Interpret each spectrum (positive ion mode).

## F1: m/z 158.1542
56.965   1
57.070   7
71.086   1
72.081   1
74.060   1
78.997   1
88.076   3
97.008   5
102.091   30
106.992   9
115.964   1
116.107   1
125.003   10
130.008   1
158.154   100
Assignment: Composition C9H20NO+; not identified further. tR 6.1 min.
Assigned peaks: m/z 57.070 C4H9+ | m/z 74.060 C3H8NO+ (C6H12 lost) | m/z 88.076 C4H10NO+ (C5H10 lost) | m/z 102.091 C5H12NO+ (C4H8 lost) | m/z 116.107 C6H14NO+ (C3H6 lost) | m/z 158.154 C9H20NO+ precursor

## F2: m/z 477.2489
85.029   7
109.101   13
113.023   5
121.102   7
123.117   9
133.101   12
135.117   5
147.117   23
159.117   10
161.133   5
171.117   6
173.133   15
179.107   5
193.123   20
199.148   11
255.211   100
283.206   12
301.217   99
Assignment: Composition C26H37O8+; not identified further. tR 6.6 min.
Assigned peaks: m/z 85.029 C4H5O2+ | m/z 109.101 C8H13+ | m/z 113.023 C5H5O3+ | m/z 121.102 C9H13+ | m/z 123.117 C9H15+ | m/z 133.101 C10H13+ | m/z 135.117 C10H15+ | m/z 147.117 C11H15+ | m/z 159.117 C12H15+ | m/z 161.133 C12H17+ | m/z 171.117 C13H15+ | m/z 173.133 C13H17+ | m/z 179.107 C11H15O2+ | m/z 193.123 C12H17O2+ | m/z 199.148 C15H19+ | m/z 255.211 C19H27+ | m/z 283.206 C20H27O+ | m/z 301.217 C20H29O2+

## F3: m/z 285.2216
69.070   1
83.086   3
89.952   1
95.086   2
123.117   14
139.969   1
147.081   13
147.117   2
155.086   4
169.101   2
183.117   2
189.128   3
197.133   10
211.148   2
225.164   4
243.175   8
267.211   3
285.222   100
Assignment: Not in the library, but it fragments like Sugiol (CC(C)c1cc2c(cc1O)C1(C)CCCC(C)(C)C1CC2=O) offset by -15.9949 = -O. Formula C20H28O, [M+H]+. Likely change: one oxygen fewer (a deoxy form). The scaffold is a hypothesis. tR 10.1 min.
Assigned peaks: m/z 83.086 C6H11+ | m/z 123.117 C9H15+ | m/z 147.081 C10H11O+ | m/z 155.086 C12H11+ | m/z 169.101 C13H13+ | m/z 183.117 C14H15+ | m/z 189.128 C13H17O+ (C7H12 lost) | m/z 197.133 C15H17+ (C5H12O lost) | m/z 225.164 C17H21+ (C3H8O lost) | m/z 243.175 C17H23O+ (C3H6 lost) | m/z 285.222 C20H29O+ precursor

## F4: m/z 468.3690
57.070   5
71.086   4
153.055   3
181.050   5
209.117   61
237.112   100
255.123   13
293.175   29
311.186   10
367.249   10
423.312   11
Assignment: Level 4: C27H50NO5+. tR 10.3 min.
Assigned peaks: m/z 57.070 C4H9+ | m/z 71.086 C5H11+ | m/z 181.050 C9H9O4+ | m/z 209.117 C12H17O3+ | m/z 237.112 C13H17O4+ | m/z 255.123 C13H19O5+ | m/z 311.186 C17H27O5+ | m/z 367.249 C21H35O5+ | m/z 423.312 C25H43O5+ (C2H7N lost)

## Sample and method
Source: Mus musculus
Mass spectrometer: Q Exactive
Preparation in this study: Microflow LC on a Q Exactive.
Study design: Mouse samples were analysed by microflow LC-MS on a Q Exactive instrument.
Method: microflow LC, Q Exactive
Study: 07192021 samples QE data
